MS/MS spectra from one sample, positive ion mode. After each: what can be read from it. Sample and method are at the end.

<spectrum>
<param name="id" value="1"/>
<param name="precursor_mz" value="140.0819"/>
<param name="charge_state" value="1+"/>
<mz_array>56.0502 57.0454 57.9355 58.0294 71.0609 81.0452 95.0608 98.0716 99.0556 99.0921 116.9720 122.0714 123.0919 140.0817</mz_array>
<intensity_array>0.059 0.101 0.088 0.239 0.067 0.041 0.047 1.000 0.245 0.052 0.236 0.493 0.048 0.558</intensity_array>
<ann>"C3H6N+ (loss of C3H4N2O)" "C2H5N2+ (loss of C4H5NO)" "" "C2H4NO+ (loss of C4H6N2)" "C3H7N2+ (loss of C3H3NO)" "C4H5N2+ (loss of C2H5NO)" "C5H7N2+ (loss of CH3NO)" "C4H8N3+ (loss of C2H2O)" "C4H7N2O+ (loss of C2H3N)" "" "" "C6H8N3+ (loss of H2O)" "" "C6H10N3O+ precursor"</ann>
</spectrum>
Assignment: The ion is C6H10N3O+. Confidence 0.99. Eluted at 10.1 min.

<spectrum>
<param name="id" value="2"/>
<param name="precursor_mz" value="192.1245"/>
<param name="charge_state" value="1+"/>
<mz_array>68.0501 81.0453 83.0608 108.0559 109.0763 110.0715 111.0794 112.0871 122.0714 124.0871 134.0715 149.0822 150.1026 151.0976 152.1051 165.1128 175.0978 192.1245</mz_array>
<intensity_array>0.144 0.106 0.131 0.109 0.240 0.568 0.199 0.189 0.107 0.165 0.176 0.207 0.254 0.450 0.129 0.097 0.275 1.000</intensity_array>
<ann>"C4H6N+ (loss of C5H8N4)" "C4H5N2+ (loss of C5H9N3)" "C4H7N2+ (loss of C5H7N3)" "C5H6N3+ (loss of C4H8N2)" "C6H9N2+ (loss of C3H5N3)" "C5H8N3+ (loss of C4H6N2)" "" "C5H10N3+ (loss of C4H4N2)" "C6H8N3+ (loss of C3H6N2)" "C6H10N3+ (loss of C3H4N2)" "C7H8N3+ (loss of C2H6N2)" "C7H9N4+ (loss of C2H5N)" "C8H12N3+ (loss of CH2N2)" "C7H11N4+ (loss of C2H3N)" "C7H12N4+•" "" "C9H11N4+ (loss of NH3)" "C9H14N5+ precursor"</ann>
</spectrum>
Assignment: The ion is C9H14N5+. Confidence 1.00. Eluted at 10.2 min.

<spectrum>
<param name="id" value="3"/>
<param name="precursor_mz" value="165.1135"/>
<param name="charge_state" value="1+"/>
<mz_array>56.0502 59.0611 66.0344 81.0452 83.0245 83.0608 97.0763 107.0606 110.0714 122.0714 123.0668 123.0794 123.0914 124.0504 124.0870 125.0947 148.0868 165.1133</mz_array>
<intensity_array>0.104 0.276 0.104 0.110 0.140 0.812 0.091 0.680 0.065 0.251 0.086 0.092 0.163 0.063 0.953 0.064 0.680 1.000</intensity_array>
<ann>"C3H6N+ (loss of C5H7N3)" "C2H7N2+ (loss of C6H6N2)" "C4H4N+ (loss of C4H9N3)" "C4H5N2+ (loss of C4H8N2)" "" "C4H7N2+ (loss of C4H6N2)" "C5H9N2+ (loss of C3H4N2)" "C6H7N2+ (loss of C2H6N2)" "C5H8N3+ (loss of C3H5N)" "C6H8N3+ (loss of C2H5N)" "C5H7N4+ (loss of C3H6)" "" "C7H11N2+ (loss of CH2N2)" "" "C6H10N3+ (loss of C2H3N)" "" "C8H10N3+ (loss of NH3)" "C8H13N4+ precursor"</ann>
</spectrum>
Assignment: The ion is C8H13N4+. Confidence 1.00. Eluted at 9.5 min.

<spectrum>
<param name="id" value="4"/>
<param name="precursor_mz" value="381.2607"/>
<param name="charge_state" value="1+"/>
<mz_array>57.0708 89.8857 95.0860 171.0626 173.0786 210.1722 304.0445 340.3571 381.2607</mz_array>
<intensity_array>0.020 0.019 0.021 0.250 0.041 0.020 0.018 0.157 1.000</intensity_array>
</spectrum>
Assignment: Not annotated. Eluted at 10.1 min.

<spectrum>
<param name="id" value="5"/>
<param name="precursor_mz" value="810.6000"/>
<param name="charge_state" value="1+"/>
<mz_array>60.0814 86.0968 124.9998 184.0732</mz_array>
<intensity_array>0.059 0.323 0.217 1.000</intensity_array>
<ann>"C3H10N+" "C5H12N+" "C2H6O4P+" "C5H15NO4P+"</ann>
</spectrum>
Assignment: Lipid: PC 38:4 (C46H84NO8P, [M+H]+). Eluted at 9.4 min.

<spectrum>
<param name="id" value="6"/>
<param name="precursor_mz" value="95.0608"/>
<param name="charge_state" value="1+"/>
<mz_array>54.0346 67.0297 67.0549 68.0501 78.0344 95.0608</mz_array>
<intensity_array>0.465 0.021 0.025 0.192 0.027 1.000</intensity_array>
<ann>"C3H4N+ (loss of C2H3N)" "C3H3N2+ (loss of C2H4)" "" "C4H6N+ (loss of HCN)" "C5H4N+ (loss of NH3)" "C5H7N2+ precursor"</ann>
</spectrum>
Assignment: The ion is C5H7N2+. Confidence 1.00. Eluted at 10.1 min.

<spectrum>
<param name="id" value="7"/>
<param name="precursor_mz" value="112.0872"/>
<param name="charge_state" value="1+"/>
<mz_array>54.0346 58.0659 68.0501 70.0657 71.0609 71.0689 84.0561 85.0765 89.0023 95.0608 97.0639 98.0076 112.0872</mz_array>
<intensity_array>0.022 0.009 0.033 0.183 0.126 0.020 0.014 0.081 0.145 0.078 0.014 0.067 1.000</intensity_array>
<ann>"C3H4N+ (loss of C2H6N2)" "C3H8N+ (loss of C2H2N2)" "C4H6N+ (loss of CH4N2)" "C4H8N+ (loss of CH2N2)" "C3H7N2+ (loss of C2H3N)" "" "C3H6N3+ (loss of C2H4)" "C4H9N2+ (loss of HCN)" "" "C5H7N2+ (loss of NH3)" "" "" "C5H10N3+ precursor"</ann>
</spectrum>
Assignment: The ion is C5H10N3+. Class: Azoles. Confidence 1.00. Eluted at 9.9 min.

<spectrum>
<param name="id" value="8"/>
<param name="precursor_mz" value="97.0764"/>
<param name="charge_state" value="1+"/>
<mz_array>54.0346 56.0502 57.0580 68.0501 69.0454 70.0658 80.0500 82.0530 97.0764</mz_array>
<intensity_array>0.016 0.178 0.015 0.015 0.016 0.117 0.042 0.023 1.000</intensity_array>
<ann>"C3H4N+ (loss of C2H5N)" "C3H6N+ (loss of C2H3N)" "" "C4H6N+ (loss of CH3N)" "C3H5N2+ (loss of C2H4)" "C4H8N+ (loss of HCN)" "C5H6N+ (loss of NH3)" "" "C5H9N2+ precursor"</ann>
</spectrum>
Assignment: The ion is C5H9N2+. Confidence 1.00. Eluted at 9.7 min.

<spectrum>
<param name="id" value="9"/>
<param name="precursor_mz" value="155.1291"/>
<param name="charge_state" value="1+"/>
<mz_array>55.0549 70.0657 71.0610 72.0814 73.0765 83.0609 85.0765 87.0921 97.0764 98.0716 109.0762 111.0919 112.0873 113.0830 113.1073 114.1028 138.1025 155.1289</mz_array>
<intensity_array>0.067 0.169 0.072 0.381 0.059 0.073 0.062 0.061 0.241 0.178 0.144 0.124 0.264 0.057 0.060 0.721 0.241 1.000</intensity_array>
<ann>"C4H7+ (loss of C3H8N4)" "C4H8N+ (loss of C3H7N3)" "C3H7N2+ (loss of C4H8N2)" "C4H10N+ (loss of C3H5N3)" "C3H9N2+ (loss of C4H6N2)" "C4H7N2+ (loss of C3H8N2)" "C4H9N2+ (loss of C3H6N2)" "C4H11N2+ (loss of C3H4N2)" "C5H9N2+ (loss of C2H6N2)" "C4H8N3+ (loss of C3H7N)" "C6H9N2+ (loss of CH6N2)" "C6H11N2+ (loss of CH4N2)" "C5H10N3+ (loss of C2H5N)" "C4H9N4+ (loss of C3H6)" "C6H13N2+ (loss of CH2N2)" "C5H12N3+ (loss of C2H3N)" "C7H12N3+ (loss of NH3)" "C7H15N4+ precursor"</ann>
</spectrum>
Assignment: The ion is C7H15N4+. Confidence 1.00. Eluted at 10.1 min.

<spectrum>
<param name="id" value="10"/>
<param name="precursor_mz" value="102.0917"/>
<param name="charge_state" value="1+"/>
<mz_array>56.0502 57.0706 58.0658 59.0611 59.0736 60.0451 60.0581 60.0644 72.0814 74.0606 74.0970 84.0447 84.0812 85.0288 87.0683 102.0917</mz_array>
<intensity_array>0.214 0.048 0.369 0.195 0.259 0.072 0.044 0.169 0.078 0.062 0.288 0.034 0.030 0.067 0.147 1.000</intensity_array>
<ann>"C3H6N+ (loss of C2H6O)" "C4H9+ (loss of CH3NO)" "C3H8N+ (loss of C2H4O)" "" "" "C2H6NO+ (loss of C3H6)" "" "" "C4H10N+ (loss of CH2O)" "C3H8NO+ (loss of C2H4)" "C4H12N+ (loss of CO)" "" "C5H10N+ (loss of H2O)" "" "" "C5H12NO+ precursor"</ann>
</spectrum>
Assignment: The ion is C5H12NO+. Confidence 0.99. Eluted at 10.0 min.

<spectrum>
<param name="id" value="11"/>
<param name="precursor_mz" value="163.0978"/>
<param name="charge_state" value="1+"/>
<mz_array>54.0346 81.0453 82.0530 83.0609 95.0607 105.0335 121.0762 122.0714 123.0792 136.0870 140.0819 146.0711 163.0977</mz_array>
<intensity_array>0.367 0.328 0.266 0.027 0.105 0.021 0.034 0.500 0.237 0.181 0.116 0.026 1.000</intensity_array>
<ann>"C3H4N+ (loss of C5H7N3)" "C4H5N2+ (loss of C4H6N2)" "" "C4H7N2+ (loss of C4H4N2)" "C5H7N2+ (loss of C3H4N2)" "" "C7H9N2+ (loss of CH2N2)" "C6H8N3+ (loss of C2H3N)" "C6H9N3+•" "C7H10N3+ (loss of HCN)" "" "C8H8N3+ (loss of NH3)" "C8H11N4+ precursor"</ann>
</spectrum>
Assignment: The ion is C8H11N4+. Confidence 1.00. Eluted at 9.5 min.

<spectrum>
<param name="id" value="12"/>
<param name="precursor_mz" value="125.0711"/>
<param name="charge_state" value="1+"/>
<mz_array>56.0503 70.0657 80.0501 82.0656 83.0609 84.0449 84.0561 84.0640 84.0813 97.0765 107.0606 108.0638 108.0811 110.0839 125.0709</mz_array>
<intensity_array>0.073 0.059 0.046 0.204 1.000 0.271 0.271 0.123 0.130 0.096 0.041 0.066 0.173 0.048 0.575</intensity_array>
<ann>"C3H6N+ (loss of C3H3NO)" "C4H8N+ (loss of C2HNO)" "C5H6N+ (loss of CH3NO)" "C5H8N+ (loss of HNCO)" "C4H7N2+ (loss of C2H2O)" "C4H6NO+ (loss of C2H3N)" "" "" "" "C5H9N2+ (loss of CO)" "C6H7N2+ (loss of H2O)" "" "" "" "C6H9N2O+ precursor"</ann>
</spectrum>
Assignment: The ion is C6H9N2O+. Confidence 0.98. Eluted at 10.1 min.

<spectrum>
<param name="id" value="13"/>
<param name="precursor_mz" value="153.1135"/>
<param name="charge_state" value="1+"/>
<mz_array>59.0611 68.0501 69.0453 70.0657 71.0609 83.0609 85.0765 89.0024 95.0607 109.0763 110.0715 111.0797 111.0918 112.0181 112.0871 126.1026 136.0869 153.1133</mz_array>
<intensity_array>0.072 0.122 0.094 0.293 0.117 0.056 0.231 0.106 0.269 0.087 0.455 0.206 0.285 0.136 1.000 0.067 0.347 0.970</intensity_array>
<ann>"C2H7N2+ (loss of C5H6N2)" "C4H6N+ (loss of C3H7N3)" "C3H5N2+ (loss of C4H8N2)" "C4H8N+ (loss of C3H5N3)" "C3H7N2+ (loss of C4H6N2)" "C4H7N2+ (loss of C3H6N2)" "C4H9N2+ (loss of C3H4N2)" "" "C5H7N2+ (loss of C2H6N2)" "C6H9N2+ (loss of CH4N2)" "C5H8N3+ (loss of C2H5N)" "" "C6H11N2+ (loss of CH2N2)" "" "C5H10N3+ (loss of C2H3N)" "C6H12N3+ (loss of HCN)" "C7H10N3+ (loss of NH3)" "C7H13N4+ precursor"</ann>
</spectrum>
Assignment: The ion is C7H13N4+. Confidence 1.00. Eluted at 10.0 min.

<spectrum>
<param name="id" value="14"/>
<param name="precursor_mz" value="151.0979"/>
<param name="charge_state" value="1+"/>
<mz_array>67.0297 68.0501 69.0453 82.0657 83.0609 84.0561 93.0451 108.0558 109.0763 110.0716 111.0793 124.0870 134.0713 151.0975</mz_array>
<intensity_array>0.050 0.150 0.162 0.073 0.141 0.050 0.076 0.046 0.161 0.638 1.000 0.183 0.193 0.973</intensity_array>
<ann>"C3H3N2+ (loss of C4H8N2)" "C4H6N+ (loss of C3H5N3)" "C3H5N2+ (loss of C4H6N2)" "C5H8N+ (loss of C2H3N3)" "C4H7N2+ (loss of C3H4N2)" "C3H6N3+ (loss of C4H5N)" "C5H5N2+ (loss of C2H6N2)" "C5H6N3+ (loss of C2H5N)" "C6H9N2+ (loss of CH2N2)" "C5H8N3+ (loss of C2H3N)" "" "C6H10N3+ (loss of HCN)" "C7H8N3+ (loss of NH3)" "C7H11N4+ precursor"</ann>
</spectrum>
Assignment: The ion is C7H11N4+. Confidence 0.99. Eluted at 9.7 min.

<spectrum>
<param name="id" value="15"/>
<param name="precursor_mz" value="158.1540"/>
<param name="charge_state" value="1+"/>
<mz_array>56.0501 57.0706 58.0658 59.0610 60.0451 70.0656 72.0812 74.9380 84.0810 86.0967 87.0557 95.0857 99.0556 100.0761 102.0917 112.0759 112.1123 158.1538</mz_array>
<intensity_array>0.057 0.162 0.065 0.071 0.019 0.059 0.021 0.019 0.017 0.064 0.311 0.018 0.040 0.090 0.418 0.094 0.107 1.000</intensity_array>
<ann>"C3H6N+ (loss of C6H14O)" "C4H9+ (loss of C5H11NO)" "C3H8N+ (loss of C6H12O)" "" "C2H6NO+ (loss of C7H14)" "C4H8N+ (loss of C5H12O)" "C4H10N+ (loss of C5H10O)" "" "C5H10N+ (loss of C4H10O)" "C5H12N+ (loss of C4H8O)" "" "C7H11+ (loss of C2H9NO)" "" "C5H10NO+ (loss of C4H10)" "C5H12NO+ (loss of C4H8)" "" "C7H14N+ (loss of C2H6O)" "C9H20NO+ precursor"</ann>
</spectrum>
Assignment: Likely formula C9H19NO ([M+H]+, ion C9H20NO+). Confidence 0.91. Eluted at 9.6 min.

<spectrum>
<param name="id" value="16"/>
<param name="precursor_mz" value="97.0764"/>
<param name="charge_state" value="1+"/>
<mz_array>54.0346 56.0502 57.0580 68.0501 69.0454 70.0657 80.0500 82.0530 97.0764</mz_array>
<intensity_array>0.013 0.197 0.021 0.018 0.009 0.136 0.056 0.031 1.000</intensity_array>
<ann>"C3H4N+ (loss of C2H5N)" "C3H6N+ (loss of C2H3N)" "" "C4H6N+ (loss of CH3N)" "C3H5N2+ (loss of C2H4)" "C4H8N+ (loss of HCN)" "C5H6N+ (loss of NH3)" "" "C5H9N2+ precursor"</ann>
</spectrum>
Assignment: The ion is C5H9N2+. Confidence 1.00. Eluted at 10.0 min.

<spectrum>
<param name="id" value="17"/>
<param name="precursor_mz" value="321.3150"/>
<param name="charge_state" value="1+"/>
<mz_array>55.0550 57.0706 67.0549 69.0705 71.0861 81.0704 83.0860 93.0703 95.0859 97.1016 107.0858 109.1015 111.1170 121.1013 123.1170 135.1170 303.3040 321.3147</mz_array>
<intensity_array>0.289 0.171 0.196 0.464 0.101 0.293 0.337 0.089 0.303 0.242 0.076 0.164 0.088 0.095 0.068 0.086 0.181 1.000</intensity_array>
<ann>"C4H7+" "C4H9+" "C5H7+" "C5H9+" "C5H11+" "C6H9+" "C6H11+" "C7H9+" "C7H11+" "C7H13+" "C8H11+" "C8H13+" "C8H15+" "C9H13+" "C9H15+ (loss of C13H26O)" "C10H15+ (loss of C12H26O)" "" "C22H41O+ precursor"</ann>
</spectrum>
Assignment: The ion is C22H41O+. Class: Fatty Acyls. Confidence 1.00. Eluted at 9.4 min.

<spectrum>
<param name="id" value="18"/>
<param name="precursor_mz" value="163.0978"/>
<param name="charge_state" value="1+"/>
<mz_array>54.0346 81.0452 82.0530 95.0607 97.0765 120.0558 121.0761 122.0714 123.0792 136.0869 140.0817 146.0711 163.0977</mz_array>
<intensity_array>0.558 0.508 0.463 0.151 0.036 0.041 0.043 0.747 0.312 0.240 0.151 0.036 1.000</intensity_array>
<ann>"C3H4N+ (loss of C5H7N3)" "C4H5N2+ (loss of C4H6N2)" "" "C5H7N2+ (loss of C3H4N2)" "C5H9N2+ (loss of C3H2N2)" "C6H6N3+ (loss of C2H5N)" "C7H9N2+ (loss of CH2N2)" "C6H8N3+ (loss of C2H3N)" "C6H9N3+•" "C7H10N3+ (loss of HCN)" "" "C8H8N3+ (loss of NH3)" "C8H11N4+ precursor"</ann>
</spectrum>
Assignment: The ion is C8H11N4+. Confidence 1.00. Eluted at 9.9 min.

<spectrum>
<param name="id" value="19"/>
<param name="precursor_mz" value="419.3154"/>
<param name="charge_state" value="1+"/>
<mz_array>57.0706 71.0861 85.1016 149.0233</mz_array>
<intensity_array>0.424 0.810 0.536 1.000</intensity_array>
<ann>"C4H9+" "C5H11+" "C6H13+" "C8H5O3+"</ann>
</spectrum>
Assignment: Precursor ion composition C26H43O4+; no structure assigned. Eluted at 9.6 min.

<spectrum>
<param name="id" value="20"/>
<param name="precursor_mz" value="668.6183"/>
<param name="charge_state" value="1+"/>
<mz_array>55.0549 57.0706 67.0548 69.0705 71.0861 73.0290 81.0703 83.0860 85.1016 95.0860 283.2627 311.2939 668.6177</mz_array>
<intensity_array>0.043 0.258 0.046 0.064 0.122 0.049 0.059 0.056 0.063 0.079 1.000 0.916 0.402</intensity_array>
<ann>"C4H7+" "C4H9+" "C5H7+" "C5H9+" "C5H11+" "C3H5O2+" "C6H9+" "C6H11+" "C6H13+" "C7H11+" "C18H35O2+" "" "C41H82NO5+ precursor"</ann>
</spectrum>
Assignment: Ion formula probably C41H82NO5+. Eluted at 9.6 min.

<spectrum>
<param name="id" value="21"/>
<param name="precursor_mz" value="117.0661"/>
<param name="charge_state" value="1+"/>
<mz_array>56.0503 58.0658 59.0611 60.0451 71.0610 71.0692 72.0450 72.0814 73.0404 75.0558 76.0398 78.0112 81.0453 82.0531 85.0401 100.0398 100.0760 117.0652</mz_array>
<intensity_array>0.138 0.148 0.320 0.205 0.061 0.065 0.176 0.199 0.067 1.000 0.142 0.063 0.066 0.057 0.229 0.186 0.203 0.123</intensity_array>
<ann>"C3H6N+ (loss of CH3NO2)" "C3H8N+ (loss of CHNO2)" "C2H7N2+ (loss of C2H2O2)" "C2H6NO+ (loss of C2H3NO)" "C3H7N2+ (loss of CH2O2)" "" "C3H6NO+ (loss of CH3NO)" "" "C2H5N2O+ (loss of C2H4O)" "C2H7N2O+ (loss of C2H2O)" "C2H6NO2+ (loss of C2H3N)" "" "C4H5N2+ (loss of 2 H2O)" "" "C3H5N2O+ (loss of CH4O)" "C4H6NO2+ (loss of NH3)" "" "C4H9N2O2+ precursor"</ann>
</spectrum>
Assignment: Likely formula C4H8N2O2 ([M+H]+, ion C4H9N2O2+). Confidence 0.92. Eluted at 10.1 min.
Candidates for C4H8N2O2 [M+H]+, with the chance of each: CC(=O)NNC(C)=O (0.14); N-Acetylglycinamide, CC(=O)NCC(N)=O (0.04); something else (0.82)

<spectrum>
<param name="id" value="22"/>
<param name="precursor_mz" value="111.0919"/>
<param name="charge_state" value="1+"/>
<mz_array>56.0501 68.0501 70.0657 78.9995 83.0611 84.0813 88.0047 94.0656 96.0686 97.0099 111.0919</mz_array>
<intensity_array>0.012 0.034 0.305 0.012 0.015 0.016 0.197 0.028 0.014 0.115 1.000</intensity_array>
<ann>"C3H6N+ (loss of C3H5N)" "C4H6N+ (loss of C2H5N)" "C4H8N+ (loss of C2H3N)" "" "C4H7N2+ (loss of C2H4)" "C5H10N+ (loss of HCN)" "" "C6H8N+ (loss of NH3)" "" "" "C6H11N2+ precursor"</ann>
</spectrum>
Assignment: The ion is C6H11N2+. Confidence 1.00. Eluted at 9.9 min.

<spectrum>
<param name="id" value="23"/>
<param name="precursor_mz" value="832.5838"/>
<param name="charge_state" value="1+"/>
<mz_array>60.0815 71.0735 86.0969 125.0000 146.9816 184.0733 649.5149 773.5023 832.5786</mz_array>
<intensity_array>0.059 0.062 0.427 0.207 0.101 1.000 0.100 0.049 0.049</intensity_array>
<ann>"C3H10N+" "" "C5H12N+" "" "C2H5NaO4P+" "" "" "" "C46H84NNaO8P+ precursor"</ann>
</spectrum>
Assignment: The ion is C46H84NNaO8P+. This ion alone may not settle the call. Confidence 0.93. Eluted at 10.0 min.

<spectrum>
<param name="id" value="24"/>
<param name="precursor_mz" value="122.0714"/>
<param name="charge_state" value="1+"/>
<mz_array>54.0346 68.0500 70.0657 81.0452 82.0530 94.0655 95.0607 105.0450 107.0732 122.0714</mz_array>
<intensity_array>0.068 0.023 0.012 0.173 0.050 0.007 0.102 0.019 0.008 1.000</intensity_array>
<ann>"C3H4N+ (loss of C3H4N2)" "C4H6N+ (loss of C2H2N2)" "" "C4H5N2+ (loss of C2H3N)" "" "" "C5H7N2+ (loss of HCN)" "C6H5N2+ (loss of NH3)" "" "C6H8N3+ precursor"</ann>
</spectrum>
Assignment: The ion is C6H8N3+. Confidence 1.00. Eluted at 9.9 min.

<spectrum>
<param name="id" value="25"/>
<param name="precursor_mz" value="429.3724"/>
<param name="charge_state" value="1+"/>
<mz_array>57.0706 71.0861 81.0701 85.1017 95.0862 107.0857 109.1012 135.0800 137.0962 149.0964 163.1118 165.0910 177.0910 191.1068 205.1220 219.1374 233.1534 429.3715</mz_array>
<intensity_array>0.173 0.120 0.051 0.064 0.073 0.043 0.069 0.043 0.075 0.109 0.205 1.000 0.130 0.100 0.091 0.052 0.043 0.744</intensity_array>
<ann>"C4H9+" "C5H11+" "C6H9+" "C6H13+" "C7H11+" "C8H11+" "C8H13+" "C9H11O+" "C9H13O+" "C10H13O+" "C11H15O+" "C10H13O2+" "C11H13O2+" "C12H15O2+" "C13H17O2+" "" "C15H21O2+ (loss of C14H28)" "C29H49O2+ precursor"</ann>
</spectrum>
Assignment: The ion is C29H49O2+. Class: Prenol lipids. Confidence 0.99. Eluted at 10.1 min.
Candidates, with the chance of each: Cc1c(C)c2c(c(C)c1O)C=CC(C)(CCCC(C)CCCC(C)CCCC(C)C)O2 as [M+H]+ (0.12); Tocopherylquinone, CC1=C(C)C(=O)C(CCC(C)(O)CCCC(C)CCCC(C)CCCC(C)C)=C(C)C1=O as [M+H-H2O]+ (0.09); Cc1c(C)c2c(c(C)c1O)CCC(C)(CCCC(C)CCCC(C)CCCC(C)(C)O)O2 as [M+H-H2O]+ (0.04); 13-hydroxy-alpha-tocopherol, Cc1c(C)c2c(c(C)c1O)CCC(C)(CCCC(C)CCCC(C)CCCC(C)CO)O2 as [M+H-H2O]+ (0.03); something else (0.72)

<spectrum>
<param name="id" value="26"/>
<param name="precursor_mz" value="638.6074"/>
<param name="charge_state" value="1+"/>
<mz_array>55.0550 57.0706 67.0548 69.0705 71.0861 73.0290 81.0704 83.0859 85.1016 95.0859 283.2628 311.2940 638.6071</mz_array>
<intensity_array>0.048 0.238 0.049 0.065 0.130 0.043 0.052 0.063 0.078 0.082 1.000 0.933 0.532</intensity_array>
<ann>"C4H7+" "C4H9+" "C5H7+" "C5H9+" "C5H11+" "C3H5O2+" "C6H9+" "C6H11+" "C6H13+" "C7H11+" "C18H35O2+" "C20H39O2+" "C40H80NO4+ precursor"</ann>
</spectrum>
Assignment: The ion is C40H80NO4+. Confidence 0.95. Eluted at 9.7 min.

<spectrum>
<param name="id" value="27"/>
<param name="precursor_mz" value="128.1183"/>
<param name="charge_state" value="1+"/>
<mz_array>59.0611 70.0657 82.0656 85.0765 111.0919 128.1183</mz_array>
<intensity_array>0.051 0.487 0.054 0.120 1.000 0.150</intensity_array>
<ann>"" "C4H8N+ (loss of C2H6N2)" "C5H8N+ (loss of CH6N2)" "" "C6H11N2+ (loss of NH3)" "C6H14N3+ precursor"</ann>
</spectrum>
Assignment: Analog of 1-Methylhistamine (Cn1cnc(CCN)c1); mass difference +2.0157, +H2. (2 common, 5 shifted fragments) So [M+H]+ of C6H13N3. The link is tentative. Eluted at 9.8 min.

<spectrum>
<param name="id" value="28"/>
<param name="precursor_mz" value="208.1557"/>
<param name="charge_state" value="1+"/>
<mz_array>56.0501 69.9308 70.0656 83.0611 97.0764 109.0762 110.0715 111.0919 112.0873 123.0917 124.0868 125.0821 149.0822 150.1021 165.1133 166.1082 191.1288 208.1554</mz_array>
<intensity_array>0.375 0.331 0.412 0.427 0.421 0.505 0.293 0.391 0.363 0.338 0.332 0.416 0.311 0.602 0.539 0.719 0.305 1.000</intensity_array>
<ann>"C3H6N+ (loss of C7H12N4)" "" "C4H8N+ (loss of C6H10N4)" "C4H7N2+ (loss of C6H11N3)" "C5H9N2+ (loss of C5H9N3)" "C6H9N2+ (loss of C4H9N3)" "C5H8N3+ (loss of C5H10N2)" "C6H11N2+ (loss of C4H7N3)" "C5H10N3+ (loss of C5H8N2)" "C7H11N2+ (loss of C3H7N3)" "C6H10N3+ (loss of C4H8N2)" "C5H9N4+ (loss of C5H9N)" "C7H9N4+ (loss of C3H9N)" "C8H12N3+ (loss of C2H6N2)" "C8H13N4+ (loss of C2H5N)" "C7H12N5+ (loss of C3H6)" "C10H15N4+ (loss of NH3)" "C10H18N5+ precursor"</ann>
</spectrum>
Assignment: The ion is C10H18N5+. Confidence 0.93. Eluted at 10.1 min.

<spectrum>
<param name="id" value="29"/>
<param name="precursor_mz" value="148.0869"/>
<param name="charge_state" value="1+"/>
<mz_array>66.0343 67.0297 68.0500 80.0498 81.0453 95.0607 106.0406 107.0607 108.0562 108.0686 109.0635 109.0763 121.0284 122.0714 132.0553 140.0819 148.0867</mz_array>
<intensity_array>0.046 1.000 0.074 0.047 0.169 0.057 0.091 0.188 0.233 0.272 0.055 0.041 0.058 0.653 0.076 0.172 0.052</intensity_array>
<ann>"C4H4N+ (loss of C4H6N2)" "C3H3N2+ (loss of C5H7N)" "C4H6N+ (loss of C4H4N2)" "C5H6N+ (loss of C3H4N2)" "C4H5N2+ (loss of C4H5N)" "C5H7N2+ (loss of C3H3N)" "C5H4N3+ (loss of C3H6)" "C6H7N2+ (loss of C2H3N)" "C5H6N3+ (loss of C3H4)" "C6H8N2+•" "" "C6H9N2+ (loss of C2HN)" "" "C6H8N3+ (loss of C2H2)" "C7H6N3+ (loss of CH4)" "" "C8H10N3+ precursor"</ann>
</spectrum>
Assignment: Ion formula probably C8H10N3+. Confidence 0.61. Eluted at 9.9 min.

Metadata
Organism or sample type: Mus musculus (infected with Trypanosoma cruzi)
Acquired on: Q Exactive
Study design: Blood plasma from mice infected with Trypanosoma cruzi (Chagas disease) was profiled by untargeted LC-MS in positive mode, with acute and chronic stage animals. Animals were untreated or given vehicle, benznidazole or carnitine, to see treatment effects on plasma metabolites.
Sample metadata: health: acute Chagas disease; material: blood plasma; method: polar C18, positive mode, Q Exactive; latitude and longitude as deposited: 35.19 N, 97.44 W; extract: methanol (100%); treatment: benznidazole
Dataset: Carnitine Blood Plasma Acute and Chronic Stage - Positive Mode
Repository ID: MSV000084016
